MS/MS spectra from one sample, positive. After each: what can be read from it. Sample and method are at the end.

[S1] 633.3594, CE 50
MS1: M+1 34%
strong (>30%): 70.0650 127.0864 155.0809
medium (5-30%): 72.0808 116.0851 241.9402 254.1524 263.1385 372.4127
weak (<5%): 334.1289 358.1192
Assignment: Likely formula C31H48N6O8 ([M+H]+, ion C31H49N6O8+). Retention 305 s.
Peaks:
- 70.0650 C4H8N+
- 72.0808 C4H10N+
- 127.0864 C6H11N2O+
- 155.0809 C7H11N2O2+
- 254.1524 C15H18N4+•
- 263.1385 C14H19N2O3+

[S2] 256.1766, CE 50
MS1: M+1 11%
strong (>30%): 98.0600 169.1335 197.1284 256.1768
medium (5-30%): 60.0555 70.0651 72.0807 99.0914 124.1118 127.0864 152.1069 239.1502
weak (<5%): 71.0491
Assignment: Composition C11H22N5O2+; not identified further. Retention 298 s.
Peaks:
- 70.0651 C4H8N+
- 71.0491 C4H7O+
- 72.0807 C4H10N+
- 98.0600 C5H8NO+
- 99.0914 C5H11N2+
- 124.1118 C8H14N+
- 127.0864 C6H11N2O+
- 152.1069 C9H14NO+
- 169.1335 C9H17N2O+
- 197.1284 C10H17N2O2+
- 239.1502 C11H19N4O2+
- 256.1768 C11H22N5O2+ precursor

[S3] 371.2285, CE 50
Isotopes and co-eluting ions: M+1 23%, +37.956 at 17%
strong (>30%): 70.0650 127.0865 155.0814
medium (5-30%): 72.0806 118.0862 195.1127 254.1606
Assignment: Likely formula C17H30N4O5 ([M+H]+, ion C17H31N4O5+). Retention 304 s.
Peaks:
- 70.0650 C4H8N+
- 72.0806 C4H10N+
- 118.0862 C5H12NO2+
- 127.0865 C6H11N2O+
- 155.0814 C7H11N2O2+
- 195.1127 C10H15N2O2+
Ranked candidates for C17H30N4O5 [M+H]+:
- CC(C)C(NC(=O)C(NC(=O)C1CCCN1C(=O)CN)C(C)C)C(=O)O (in silico), p=22%
- something else, p=78%

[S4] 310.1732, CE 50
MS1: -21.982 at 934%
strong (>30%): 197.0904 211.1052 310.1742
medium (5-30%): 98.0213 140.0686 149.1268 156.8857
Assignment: Likely formula C13H25N3O4 ([M+Na]+, ion C13H25N3NaO4+). Retention 296 s.
Peaks:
- 98.0213 C2H5NNaO2+
- 140.0686 C5H11NNaO2+
- 197.0904 C7H14N2NaO3+
- 211.1052 C8H16N2NaO3+
- 310.1742 C13H25N3NaO4+ precursor

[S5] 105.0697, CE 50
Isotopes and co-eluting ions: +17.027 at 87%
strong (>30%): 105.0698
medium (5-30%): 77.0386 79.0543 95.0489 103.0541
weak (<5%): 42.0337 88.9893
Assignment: Composition C8H9+; not identified further. May be an in-source fragment. Retention 296 s.
Peaks:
- 77.0386 C6H5+
- 79.0543 C6H7+
- 105.0698 C8H9+ precursor

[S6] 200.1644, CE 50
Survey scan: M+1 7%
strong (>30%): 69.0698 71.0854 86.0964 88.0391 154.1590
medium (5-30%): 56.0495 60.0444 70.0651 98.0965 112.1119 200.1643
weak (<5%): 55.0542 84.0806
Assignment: Likely formula C11H21NO2 ([M+H]+, ion C11H22NO2+). Retention 300 s.
Peaks:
- 55.0542 C4H7+
- 56.0495 C3H6N+
- 60.0444 C2H6NO+
- 69.0698 C5H9+
- 70.0651 C4H8N+
- 71.0854 C5H11+
- 84.0806 C5H10N+
- 86.0964 C5H12N+
- 88.0391 C3H6NO2+
- 98.0965 C6H12N+
- 112.1119 C7H14N+
- 154.1590 C10H20N+
- 200.1643 C11H22NO2+ precursor

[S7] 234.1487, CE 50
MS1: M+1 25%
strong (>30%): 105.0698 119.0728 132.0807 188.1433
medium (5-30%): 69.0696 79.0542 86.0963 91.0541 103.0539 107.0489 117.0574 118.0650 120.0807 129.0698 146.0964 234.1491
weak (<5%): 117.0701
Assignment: Composition C14H20NO2+; not identified further. Retention 299 s.
Peaks:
- 69.0696 C5H9+
- 79.0542 C6H7+
- 86.0963 C5H12N+
- 91.0541 C7H7+
- 103.0539 C8H7+
- 105.0698 C8H9+
- 107.0489 C7H7O+
- 117.0701 C9H9+
- 118.0650 C8H8N+
- 119.0728 C8H9N+•
- 120.0807 C8H10N+
- 129.0698 C10H9+
- 132.0807 C9H10N+
- 146.0964 C10H12N+
- 188.1433 C13H18N+
- 234.1491 C14H20NO2+ precursor

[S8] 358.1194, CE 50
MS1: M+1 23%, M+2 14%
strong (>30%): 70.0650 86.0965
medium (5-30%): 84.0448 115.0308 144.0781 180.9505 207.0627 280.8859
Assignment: Likely formula C13H25N3O4S ([M+K]+, ion C13H25KN3O4S+). This ion alone may not settle the call. Retention 309 s.
Peaks:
- 70.0650 C4H8N+
- 84.0448 C4H6NO+
- 86.0965 C5H12N+

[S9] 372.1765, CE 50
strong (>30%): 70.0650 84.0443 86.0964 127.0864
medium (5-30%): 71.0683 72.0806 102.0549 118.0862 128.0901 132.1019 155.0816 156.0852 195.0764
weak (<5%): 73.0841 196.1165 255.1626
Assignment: Composition C16H26N3O7+; not identified further. Retention 303 s.
Peaks:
- 70.0650 C4H8N+
- 72.0806 C4H10N+
- 84.0443 C4H6NO+
- 86.0964 C5H12N+
- 102.0549 C4H8NO2+
- 118.0862 C5H12NO2+
- 127.0864 C6H11N2O+
- 132.1019 C6H14NO2+
- 155.0816 C7H11N2O2+
- 195.0764 C9H11N2O3+

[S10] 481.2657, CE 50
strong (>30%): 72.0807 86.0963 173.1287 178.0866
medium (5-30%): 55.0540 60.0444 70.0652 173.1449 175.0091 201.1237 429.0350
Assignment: Likely formula C23H36N4O7 ([M+H]+, ion C23H37N4O7+). Retention 291 s.
Peaks:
- 55.0540 C4H7+
- 60.0444 C2H6NO+
- 70.0652 C4H8N+
- 72.0807 C4H10N+
- 86.0963 C5H12N+
- 173.1287 C8H17N2O2+
- 178.0866 C10H12NO2+
- 201.1237 C9H17N2O3+
Ranked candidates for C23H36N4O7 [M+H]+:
- CC(C)CC(NC(=O)C(N)CO)C(=O)NC(C(=O)NC(Cc1ccc(O)cc1)C(=O)O)C(C)C (in silico), p=15%
- CCC(C)C(NC(=O)C(N)CO)C(=O)NC(C(=O)NC(Cc1ccc(O)cc1)C(=O)O)C(C)C (in silico), p=4%
- something else, p=81%

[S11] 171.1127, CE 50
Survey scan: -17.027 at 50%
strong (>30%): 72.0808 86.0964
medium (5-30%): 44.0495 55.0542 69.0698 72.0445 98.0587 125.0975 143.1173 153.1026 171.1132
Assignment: Composition C8H15N2O2+; not identified further. Retention 298 s.
Peaks:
- 44.0495 C2H6N+
- 55.0542 C4H7+
- 69.0698 C5H9+
- 72.0445 C3H6NO+
- 72.0808 C4H10N+
- 86.0964 C5H12N+
- 143.1173 C7H15N2O+
- 153.1026 C8H13N2O+
- 171.1132 C8H15N2O2+ precursor

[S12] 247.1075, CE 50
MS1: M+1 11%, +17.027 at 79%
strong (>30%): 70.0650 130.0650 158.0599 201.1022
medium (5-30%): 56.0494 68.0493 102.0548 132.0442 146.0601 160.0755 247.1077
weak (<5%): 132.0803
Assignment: Likely formula C13H14N2O3 ([M+H]+, ion C13H15N2O3+). Likely class: Carboxylic acids and derivatives. Retention 292 s.
Peaks:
- 56.0494 C3H6N+
- 68.0493 C4H6N+
- 70.0650 C4H8N+
- 102.0548 C4H8NO2+
- 130.0650 C9H8N+
- 132.0442 C8H6NO+
- 132.0803 C9H10N+
- 146.0601 C9H8NO+
- 158.0599 C10H8NO+
- 160.0755 C10H10NO+
- 201.1022 C12H13N2O+
- 247.1077 C13H15N2O3+ precursor
Ranked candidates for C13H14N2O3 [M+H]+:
- CC1NC(C(=O)O)CC12C(=O)Nc1ccccc12 (in silico), p=10%
- CC1NC(C)C2(OC1=O)C(=O)Nc1ccccc12 (in silico), p=3%
- something else, p=87%

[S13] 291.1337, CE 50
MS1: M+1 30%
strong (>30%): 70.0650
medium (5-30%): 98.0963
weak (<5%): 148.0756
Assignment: Likely formula C15H18N2O4 ([M+H]+, ion C15H19N2O4+). Likely class: Carboxylic acids and derivatives. Retention 297 s.
Peaks:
- 70.0650 C4H8N+
- 98.0963 C6H12N+
- 148.0756 C9H10NO+

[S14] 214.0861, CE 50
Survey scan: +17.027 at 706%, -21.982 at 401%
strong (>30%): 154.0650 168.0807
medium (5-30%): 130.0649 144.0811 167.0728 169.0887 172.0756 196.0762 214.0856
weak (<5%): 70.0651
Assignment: Likely formula C13H11NO2 ([M+H]+, ion C13H12NO2+). Retention 292 s.
Peaks:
- 130.0649 C9H8N+
- 144.0811 C10H10N+
- 154.0650 C11H8N+
- 167.0728 C12H9N+•
- 168.0807 C12H10N+
- 172.0756 C11H10NO+
- 196.0762 C13H10NO+
- 214.0856 C13H12NO2+ precursor
Ranked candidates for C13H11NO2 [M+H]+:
- 5-(1H-indol-3-yl)penta-2,4-dienoic acid, O=C(O)C=CC=Cc1c[nH]c2ccccc12, p=7%
- 2-(3H-pyrrolo[1,2-a]indol-3-yl)acetic acid, O=C(O)CC1C=Cn2c1cc1ccccc12, p=5%
- something else, p=88%

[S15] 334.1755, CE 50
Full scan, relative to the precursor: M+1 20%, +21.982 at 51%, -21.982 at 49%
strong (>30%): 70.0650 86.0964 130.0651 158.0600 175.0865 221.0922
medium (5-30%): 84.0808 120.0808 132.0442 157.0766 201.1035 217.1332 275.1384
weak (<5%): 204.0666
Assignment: Likely formula C17H23N3O4 ([M+H]+, ion C17H24N3O4+). Retention 302 s.
Peaks:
- 70.0650 C4H8N+
- 84.0808 C5H10N+
- 86.0964 C5H12N+
- 120.0808 C8H10N+
- 130.0651 C9H8N+
- 132.0442 C8H6NO+
- 157.0766 C10H9N2+
- 158.0600 C10H8NO+
- 175.0865 C10H11N2O+
- 217.1332 C13H17N2O+
- 221.0922 C11H13N2O3+
- 275.1384 C15H19N2O3+
Ranked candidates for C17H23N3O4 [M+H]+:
- CC(C)CC(NC(=O)C(N)CC1C(=O)Nc2ccccc21)C(=O)O, p=11%
- CC(C)CC(N)C(=O)NC(CC1C(=O)Nc2ccccc21)C(=O)O (in silico), p=3%
- something else, p=86%

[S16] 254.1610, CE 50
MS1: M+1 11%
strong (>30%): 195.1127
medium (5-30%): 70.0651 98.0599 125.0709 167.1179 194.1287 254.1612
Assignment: Composition C11H20N5O2+; not identified further. Likely class: Carboxylic acids and derivatives. Retention 308 s.
Peaks:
- 70.0651 C4H8N+
- 98.0599 C5H8NO+
- 125.0709 C6H9N2O+
- 167.1179 C9H15N2O+
- 194.1287 C10H16N3O+
- 195.1127 C10H15N2O2+
- 254.1612 C11H20N5O2+ precursor

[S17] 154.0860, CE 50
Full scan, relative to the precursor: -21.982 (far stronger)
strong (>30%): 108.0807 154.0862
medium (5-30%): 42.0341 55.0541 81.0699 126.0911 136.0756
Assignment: Composition C8H12NO2+; not identified further. Retention 291 s.
Peaks:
- 42.0341 C2H4N+
- 55.0541 C4H7+
- 81.0699 C6H9+
- 108.0807 C7H10N+
- 126.0911 C7H12NO+
- 136.0756 C8H10NO+
- 154.0862 C8H12NO2+ precursor

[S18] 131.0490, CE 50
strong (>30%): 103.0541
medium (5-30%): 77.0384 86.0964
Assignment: Precursor ion composition C9H7O+; no structure assigned. Retention 290 s.
Peaks:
- 77.0384 C6H5+
- 103.0541 C8H7+

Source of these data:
Sample origin: Escherichia coli
Instrument: Thermo Orbitrap Exploris 240
Strain: clinical isolate
Dose: 4x MIC
Material: culture supernatant
Time: 0 h
Study: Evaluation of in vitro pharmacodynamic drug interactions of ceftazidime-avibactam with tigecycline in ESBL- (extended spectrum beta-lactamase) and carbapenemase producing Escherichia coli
